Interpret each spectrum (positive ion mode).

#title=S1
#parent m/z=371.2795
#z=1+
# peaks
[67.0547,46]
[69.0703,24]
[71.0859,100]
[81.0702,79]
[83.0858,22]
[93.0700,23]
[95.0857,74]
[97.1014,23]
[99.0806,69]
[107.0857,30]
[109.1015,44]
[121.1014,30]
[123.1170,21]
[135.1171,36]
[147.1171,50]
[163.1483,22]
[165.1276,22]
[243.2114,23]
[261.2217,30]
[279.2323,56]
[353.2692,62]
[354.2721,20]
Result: Formula only (level 4): C21H38O5, [M+H]+. It comes off at 5.2 min.
Peak assignments: 353.2692: C21H37O4+ (loss of H2O) | 279.2323: C18H31O2+ (loss of C3H8O3) | 261.2217: C18H29O+ | 243.2114: C18H27+ | 165.1276: C11H17O+ | 163.1483: C12H19+ | 147.1171: C11H15+ | 135.1171: C10H15+ | 123.1170: C9H15+ | 109.1015: C8H13+ | 107.0857: C8H11+ | 99.0806: C6H11O+ | 97.1014: C7H13+ | 95.0857: C7H11+ | 93.0700: C7H9+ | 83.0858: C6H11+ | 81.0702: C6H9+ | 71.0859: C5H11+ | 69.0703: C5H9+ | 67.0547: C5H7+

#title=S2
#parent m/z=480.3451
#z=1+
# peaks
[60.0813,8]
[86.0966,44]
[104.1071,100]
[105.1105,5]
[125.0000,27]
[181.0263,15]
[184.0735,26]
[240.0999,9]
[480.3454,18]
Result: The ion is C24H51NO6P+. Class: Glycerophospholipids. It comes off at 5.2 min.
Peak assignments: 480.3454: precursor | 240.0999: C8H19NO5P+ | 184.0735: C5H15NO4P+ | 181.0263: C5H10O5P+ | 125.0000: C2H6O4P+ | 104.1071: C5H14NO+ | 86.0966: C5H12N+ | 60.0813: C3H10N+

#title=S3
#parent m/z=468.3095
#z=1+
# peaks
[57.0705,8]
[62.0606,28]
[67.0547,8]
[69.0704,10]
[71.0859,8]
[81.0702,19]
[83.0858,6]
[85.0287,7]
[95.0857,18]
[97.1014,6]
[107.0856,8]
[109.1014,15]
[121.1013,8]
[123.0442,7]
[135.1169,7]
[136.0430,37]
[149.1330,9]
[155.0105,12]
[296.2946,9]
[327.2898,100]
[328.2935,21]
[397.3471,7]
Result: LPE 17:0, C22H46NO7P, [M+H]+; lysophosphatidylethanolamine by its class-specific fragments. It comes off at 5.2 min.
Peak assignments: 327.2898: C20H39O3+ | 296.2946: C19H38NO+ | 155.0105: C3H8O5P+ | 149.1330: C11H17+ | 135.1169: C10H15+ | 123.0442: C7H7O2+ | 109.1014: C8H13+ | 107.0856: C8H11+ | 97.1014: C7H13+ | 95.0857: C7H11+ | 85.0287: C4H5O2+ | 83.0858: C6H11+ | 81.0702: C6H9+ | 71.0859: C5H11+ | 69.0704: C5H9+ | 67.0547: C5H7+ | 62.0606: C2H8NO+ | 57.0705: C4H9+

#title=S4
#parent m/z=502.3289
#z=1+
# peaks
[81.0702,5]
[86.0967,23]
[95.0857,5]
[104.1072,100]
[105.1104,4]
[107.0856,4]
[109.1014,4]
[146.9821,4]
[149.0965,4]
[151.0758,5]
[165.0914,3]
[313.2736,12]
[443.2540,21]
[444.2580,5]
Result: C24H50NO6P, [M+Na]+: LPC O-16:1 or an isomer (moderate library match). Double-bond position and branching are not determined. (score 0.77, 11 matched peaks). It comes off at 5.3 min.
Peak assignments: 443.2540: C21H41NaO6P+ (loss of C3H9N) | 146.9821: C2H5NaO4P+ | 109.1014: C8H13+ | 107.0856: C8H11+ | 104.1072: C5H14NO+ | 95.0857: C7H11+ | 86.0967: C5H12N+ | 81.0702: C6H9+

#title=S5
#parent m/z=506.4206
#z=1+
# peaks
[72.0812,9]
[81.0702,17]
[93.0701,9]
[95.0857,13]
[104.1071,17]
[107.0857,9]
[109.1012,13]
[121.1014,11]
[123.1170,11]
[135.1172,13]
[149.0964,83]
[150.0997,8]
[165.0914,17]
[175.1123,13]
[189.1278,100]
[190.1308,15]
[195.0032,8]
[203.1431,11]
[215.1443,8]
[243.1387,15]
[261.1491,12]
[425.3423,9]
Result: Tentative composition C31H56NO4+. It comes off at 5.3 min.
Peak assignments: 425.3423: C29H45O2+ (loss of C2H11NO2) | 261.1491: C16H21O3+ | 243.1387: C16H19O2+ | 215.1443: C15H19O+ | 203.1431: C14H19O+ | 189.1278: C13H17O+ | 175.1123: C12H15O+ | 165.0914: C10H13O2+ | 149.0964: C10H13O+ | 135.1172: C10H15+ | 123.1170: C9H15+ | 109.1012: C8H13+ | 107.0857: C8H11+ | 95.0857: C7H11+ | 93.0701: C7H9+ | 81.0702: C6H9+

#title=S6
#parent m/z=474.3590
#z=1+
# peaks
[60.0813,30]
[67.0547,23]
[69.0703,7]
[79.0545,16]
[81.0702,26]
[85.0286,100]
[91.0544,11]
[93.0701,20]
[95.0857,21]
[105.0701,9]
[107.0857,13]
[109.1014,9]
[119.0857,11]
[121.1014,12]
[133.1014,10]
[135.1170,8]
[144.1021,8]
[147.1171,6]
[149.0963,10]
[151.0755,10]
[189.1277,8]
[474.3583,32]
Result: The ion is C29H48NO4+. It comes off at 5.3 min.
Peak assignments: 474.3583: precursor | 189.1277: C13H17O+ | 151.0755: C9H11O2+ | 149.0963: C10H13O+ | 147.1171: C11H15+ | 144.1021: C7H14NO2+ | 135.1170: C10H15+ | 133.1014: C10H13+ | 119.0857: C9H11+ | 109.1014: C8H13+ | 107.0857: C8H11+ | 105.0701: C8H9+ | 95.0857: C7H11+ | 93.0701: C7H9+ | 91.0544: C7H7+ | 85.0286: C4H5O2+ | 81.0702: C6H9+ | 79.0545: C6H7+ | 69.0703: C5H9+ | 67.0547: C5H7+ | 60.0813: C3H10N+

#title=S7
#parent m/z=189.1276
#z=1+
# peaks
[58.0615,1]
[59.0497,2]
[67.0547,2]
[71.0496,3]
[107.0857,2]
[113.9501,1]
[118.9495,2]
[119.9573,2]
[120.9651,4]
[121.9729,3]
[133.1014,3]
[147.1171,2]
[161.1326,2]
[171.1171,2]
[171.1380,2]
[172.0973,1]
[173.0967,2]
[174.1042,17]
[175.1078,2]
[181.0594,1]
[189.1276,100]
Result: The ion is C13H17O+. It comes off at 5.3 min.
Possible structures for C13H16O [M+H]+ (probability): 12-methyl-5-oxatricyclo[7.3.1.02,6]trideca-1,6,8-triene, CC1CCC2=CC=C3OCCC3=C1C2 0.21 | 4,7,9-trimethylspiro[4.5]deca-3,6,9-trien-8-one, CC1=CC2(C=C(C)C1=O)CCC=C2C 0.17 | something else 0.62
Peak assignments: 189.1276: precursor | 174.1042: C12H14O+• | 173.0967: C12H13O+ (loss of CH4) | 171.1171: C13H15+ (loss of H2O) | 161.1326: C12H17+ (loss of CO) | 147.1171: C11H15+ (loss of C2H2O) | 133.1014: C10H13+ (loss of C3H4O) | 107.0857: C8H11+ (loss of C5H6O) | 71.0496: C4H7O+ | 67.0547: C5H7+ | 59.0497: C3H7O+

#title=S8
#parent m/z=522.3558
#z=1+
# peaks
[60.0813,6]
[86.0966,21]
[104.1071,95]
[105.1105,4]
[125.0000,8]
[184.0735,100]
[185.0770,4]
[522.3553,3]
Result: Fragments are those of a lysophosphatidylcholine. Mass fits LPC 18:1, C26H52NO7P, as [M+H]+. Double-bond position and branching are not determined. It comes off at 5.3 min.
Peak assignments: 522.3553: precursor | 184.0735: C5H15NO4P+ | 125.0000: C2H6O4P+ | 104.1071: C5H14NO+ | 86.0966: C5H12N+ | 60.0813: C3H10N+

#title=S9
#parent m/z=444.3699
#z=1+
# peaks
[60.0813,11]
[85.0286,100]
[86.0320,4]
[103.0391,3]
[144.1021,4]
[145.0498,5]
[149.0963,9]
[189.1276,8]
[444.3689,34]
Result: [M+H]+ of CAR 18:0;O, C25H49NO5 (rule-based lipid annotation). It comes off at 5.3 min.
Peak assignments: 444.3689: precursor | 189.1276: C13H17O+ | 149.0963: C10H13O+ | 145.0498: C6H9O4+ | 85.0286: C4H5O2+ | 60.0813: C3H10N+

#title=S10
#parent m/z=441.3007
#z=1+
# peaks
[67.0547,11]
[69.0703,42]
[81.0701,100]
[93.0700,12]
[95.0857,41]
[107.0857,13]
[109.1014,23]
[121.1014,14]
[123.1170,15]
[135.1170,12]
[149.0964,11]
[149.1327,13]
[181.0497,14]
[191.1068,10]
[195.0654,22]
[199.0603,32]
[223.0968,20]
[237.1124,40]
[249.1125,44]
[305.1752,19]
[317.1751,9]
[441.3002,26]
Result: Tentative composition C28H41O4+. It comes off at 5.3 min.
Peak assignments: 441.3002: precursor | 317.1751: C19H25O4+ | 305.1752: C18H25O4+ | 249.1125: C14H17O4+ | 237.1124: C13H17O4+ | 223.0968: C12H15O4+ | 195.0654: C10H11O4+ | 191.1068: C12H15O2+ | 181.0497: C9H9O4+ | 149.1327: C11H17+ | 149.0964: C10H13O+ | 135.1170: C10H15+ | 123.1170: C9H15+ | 109.1014: C8H13+ | 107.0857: C8H11+ | 95.0857: C7H11+ | 93.0700: C7H9+ | 81.0701: C6H9+ | 69.0703: C5H9+ | 67.0547: C5H7+

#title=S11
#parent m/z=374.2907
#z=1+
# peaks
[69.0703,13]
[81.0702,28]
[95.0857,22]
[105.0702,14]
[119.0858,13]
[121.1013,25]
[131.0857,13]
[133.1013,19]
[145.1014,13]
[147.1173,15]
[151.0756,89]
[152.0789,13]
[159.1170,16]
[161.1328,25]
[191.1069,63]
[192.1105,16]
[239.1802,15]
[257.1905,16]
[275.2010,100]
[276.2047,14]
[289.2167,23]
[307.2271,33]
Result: Ion C20H40NO5+, likely [M+NH4]+ of C20H36O5; structure open. It comes off at 5.3 min.
Peak assignments: 307.2271: C19H31O3+ (loss of CH9NO2) | 289.2167: C19H29O2+ (loss of CH11NO3) | 275.2010: C18H27O2+ (loss of C2H13NO3) | 257.1905: C18H25O+ | 191.1069: C12H15O2+ | 161.1328: C12H17+ | 159.1170: C12H15+ | 151.0756: C9H11O2+ | 147.1173: C11H15+ | 145.1014: C11H13+ | 133.1013: C10H13+ | 131.0857: C10H11+ | 119.0858: C9H11+ | 105.0702: C8H9+ | 95.0857: C7H11+ | 81.0702: C6H9+ | 69.0703: C5H9+

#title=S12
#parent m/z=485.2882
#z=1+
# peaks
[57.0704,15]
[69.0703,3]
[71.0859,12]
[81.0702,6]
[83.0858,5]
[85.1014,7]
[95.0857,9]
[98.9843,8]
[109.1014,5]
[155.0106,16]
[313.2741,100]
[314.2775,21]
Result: [M+H]+ of C22H45O9P. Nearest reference: LPG 16:0; the fit is partial. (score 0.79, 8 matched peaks). It comes off at 5.3 min.
Peak assignments: 313.2741: C19H37O3+ | 155.0106: C3H8O5P+ | 109.1014: C8H13+

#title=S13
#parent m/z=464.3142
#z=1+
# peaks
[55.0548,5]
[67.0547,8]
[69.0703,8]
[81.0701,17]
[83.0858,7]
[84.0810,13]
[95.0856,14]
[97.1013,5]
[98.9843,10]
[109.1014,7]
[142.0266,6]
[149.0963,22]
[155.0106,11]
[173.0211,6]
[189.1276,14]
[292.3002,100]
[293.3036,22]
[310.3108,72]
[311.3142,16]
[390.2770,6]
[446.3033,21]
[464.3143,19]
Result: Ion C23H47NO6P+, likely [M+H]+ of C23H46NO6P; structure open. It comes off at 5.3 min.
Possible structures for C23H46NO6P [M+H]+ (probability): CCCCCC=CCC=CCCCCCCCCNCCOP(=O)(O)OCC(O)CO (in silico) 0.13 | something else 0.87
Peak assignments: 464.3143: precursor | 446.3033: C23H45NO5P+ (loss of H2O) | 390.2770: C20H41NO4P+ (loss of C3H6O2) | 310.3108: C20H40NO+ | 292.3002: C20H38N+ | 189.1276: C13H17O+ | 173.0211: C3H10O6P+ | 155.0106: C3H8O5P+ | 149.0963: C10H13O+ | 142.0266: C2H9NO4P+ | 109.1014: C8H13+ | 98.9843: H4O4P+ | 97.1013: C7H13+ | 95.0856: C7H11+ | 84.0810: C5H10N+ | 83.0858: C6H11+ | 81.0701: C6H9+ | 69.0703: C5H9+ | 67.0547: C5H7+ | 55.0548: C4H7+

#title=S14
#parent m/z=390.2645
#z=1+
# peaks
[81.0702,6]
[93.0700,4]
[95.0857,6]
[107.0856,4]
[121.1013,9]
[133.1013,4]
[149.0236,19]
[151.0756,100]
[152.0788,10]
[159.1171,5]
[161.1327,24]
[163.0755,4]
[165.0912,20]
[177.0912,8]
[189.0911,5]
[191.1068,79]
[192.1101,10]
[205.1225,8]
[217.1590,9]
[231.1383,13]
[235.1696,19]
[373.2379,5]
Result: The ion is C23H36NO4+. It comes off at 5.3 min.
Peak assignments: 373.2379: C23H33O4+ (loss of NH3) | 235.1696: C15H23O2+ | 231.1383: C15H19O2+ | 217.1590: C15H21O+ | 205.1225: C13H17O2+ | 191.1068: C12H15O2+ | 189.0911: C12H13O2+ | 177.0912: C11H13O2+ | 165.0912: C10H13O2+ | 161.1327: C12H17+ | 159.1171: C12H15+ | 151.0756: C9H11O2+ | 149.0236: C8H5O3+ | 107.0856: C8H11+ | 95.0857: C7H11+ | 81.0702: C6H9+

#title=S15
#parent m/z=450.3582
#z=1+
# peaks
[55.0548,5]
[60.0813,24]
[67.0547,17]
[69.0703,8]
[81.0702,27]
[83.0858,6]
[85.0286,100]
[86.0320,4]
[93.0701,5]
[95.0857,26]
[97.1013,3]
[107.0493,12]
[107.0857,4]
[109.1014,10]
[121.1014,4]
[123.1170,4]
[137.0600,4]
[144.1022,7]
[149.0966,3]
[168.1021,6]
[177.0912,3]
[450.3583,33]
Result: The ion is C27H48NO4+. It comes off at 5.3 min.
Peak assignments: 450.3583: precursor | 168.1021: C9H14NO2+ | 144.1022: C7H14NO2+ | 109.1014: C8H13+ | 107.0857: C8H11+ | 107.0493: C7H7O+ | 95.0857: C7H11+ | 93.0701: C7H9+ | 85.0286: C4H5O2+ | 83.0858: C6H11+ | 81.0702: C6H9+ | 69.0703: C5H9+ | 67.0547: C5H7+ | 60.0813: C3H10N+ | 55.0548: C4H7+

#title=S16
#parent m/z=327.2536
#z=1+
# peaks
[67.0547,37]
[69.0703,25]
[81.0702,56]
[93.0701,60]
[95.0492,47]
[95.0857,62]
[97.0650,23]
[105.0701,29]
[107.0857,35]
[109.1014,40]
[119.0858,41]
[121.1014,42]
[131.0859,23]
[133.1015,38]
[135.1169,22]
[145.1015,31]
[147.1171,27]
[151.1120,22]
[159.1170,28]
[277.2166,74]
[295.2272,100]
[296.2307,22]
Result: Ion C19H35O4+, likely [M+H]+ of C19H34O4; structure open. It comes off at 5.4 min.
Peak assignments: 295.2272: C18H31O3+ (loss of CH4O) | 277.2166: C18H29O2+ (loss of CH6O2) | 159.1170: C12H15+ | 151.1120: C10H15O+ | 147.1171: C11H15+ | 145.1015: C11H13+ | 135.1169: C10H15+ | 133.1015: C10H13+ | 131.0859: C10H11+ | 119.0858: C9H11+ | 109.1014: C8H13+ | 107.0857: C8H11+ | 105.0701: C8H9+ | 97.0650: C6H9O+ | 95.0857: C7H11+ | 95.0492: C6H7O+ | 93.0701: C7H9+ | 81.0702: C6H9+ | 69.0703: C5H9+ | 67.0547: C5H7+

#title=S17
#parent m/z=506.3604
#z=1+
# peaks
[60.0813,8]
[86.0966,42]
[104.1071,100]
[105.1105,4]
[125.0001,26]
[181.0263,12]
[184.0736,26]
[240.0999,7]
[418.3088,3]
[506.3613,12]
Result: Ion C26H53NO6P+, likely [M+H]+ of C26H52NO6P; structure open. It comes off at 5.4 min.
Peak assignments: 506.3613: precursor | 240.0999: C8H19NO5P+ | 184.0736: C5H15NO4P+ | 181.0263: C5H10O5P+ | 125.0001: C2H6O4P+ | 104.1071: C5H14NO+ | 86.0966: C5H12N+ | 60.0813: C3H10N+

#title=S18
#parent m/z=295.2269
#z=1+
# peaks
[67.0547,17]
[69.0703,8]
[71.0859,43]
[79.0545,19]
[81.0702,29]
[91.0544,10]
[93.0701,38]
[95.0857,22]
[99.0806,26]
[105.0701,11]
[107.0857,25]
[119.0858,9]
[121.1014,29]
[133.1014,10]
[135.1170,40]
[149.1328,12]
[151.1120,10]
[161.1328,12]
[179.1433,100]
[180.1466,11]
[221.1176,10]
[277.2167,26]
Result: FA 18:3;O, C18H30O3, [M+H]+ (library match). Co-elutes with S16, which gives this ion as a fragment: possibly formed in the source. It comes off at 5.4 min.
Peak assignments: 277.2167: C18H29O2+ (loss of H2O) | 179.1433: C12H19O+ | 161.1328: C12H17+ | 151.1120: C10H15O+ | 149.1328: C11H17+ | 135.1170: C10H15+ | 133.1014: C10H13+ | 119.0858: C9H11+ | 107.0857: C8H11+ | 105.0701: C8H9+ | 99.0806: C6H11O+ | 95.0857: C7H11+ | 93.0701: C7H9+ | 91.0544: C7H7+ | 81.0702: C6H9+ | 79.0545: C6H7+ | 71.0859: C5H11+ | 69.0703: C5H9+ | 67.0547: C5H7+

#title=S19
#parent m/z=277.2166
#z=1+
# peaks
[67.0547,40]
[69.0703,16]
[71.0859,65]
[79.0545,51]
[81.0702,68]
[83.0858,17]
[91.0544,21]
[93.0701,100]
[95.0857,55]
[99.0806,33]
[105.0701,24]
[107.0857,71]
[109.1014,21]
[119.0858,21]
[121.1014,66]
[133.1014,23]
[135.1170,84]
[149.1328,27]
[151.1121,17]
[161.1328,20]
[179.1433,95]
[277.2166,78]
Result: The ion is C18H29O2+. It comes off at 5.4 min.
Peak assignments: 277.2166: precursor | 179.1433: C12H19O+ (loss of C6H10O) | 161.1328: C12H17+ | 151.1121: C10H15O+ | 149.1328: C11H17+ | 135.1170: C10H15+ | 133.1014: C10H13+ | 119.0858: C9H11+ | 109.1014: C8H13+ | 107.0857: C8H11+ | 105.0701: C8H9+ | 99.0806: C6H11O+ | 95.0857: C7H11+ | 93.0701: C7H9+ | 91.0544: C7H7+ | 83.0858: C6H11+ | 81.0702: C6H9+ | 79.0545: C6H7+ | 71.0859: C5H11+ | 69.0703: C5H9+ | 67.0547: C5H7+

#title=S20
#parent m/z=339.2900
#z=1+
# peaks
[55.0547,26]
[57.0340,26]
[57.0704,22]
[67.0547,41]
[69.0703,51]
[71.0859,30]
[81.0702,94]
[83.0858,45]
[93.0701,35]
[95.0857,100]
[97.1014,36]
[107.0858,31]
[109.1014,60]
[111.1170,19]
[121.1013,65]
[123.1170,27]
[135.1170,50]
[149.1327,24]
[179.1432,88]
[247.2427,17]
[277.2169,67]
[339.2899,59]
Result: The ion is C21H39O3+. It comes off at 5.4 min.
Peak assignments: 339.2899: precursor | 277.2169: C18H29O2+ (loss of C3H10O) | 247.2427: C18H31+ (loss of C3H8O3) | 179.1432: C12H19O+ | 149.1327: C11H17+ | 135.1170: C10H15+ | 123.1170: C9H15+ | 111.1170: C8H15+ | 109.1014: C8H13+ | 107.0858: C8H11+ | 97.1014: C7H13+ | 95.0857: C7H11+ | 93.0701: C7H9+ | 83.0858: C6H11+ | 81.0702: C6H9+ | 71.0859: C5H11+ | 69.0703: C5H9+ | 67.0547: C5H7+ | 57.0704: C4H9+ | 57.0340: C3H5O+ | 55.0547: C4H7+

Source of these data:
Sample origin: Mus musculus
Acquired on: Q Exactive
Run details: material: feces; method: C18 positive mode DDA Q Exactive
Study: Maternal Infant Mouse Antibiotics
Tags: antibiotics, milk
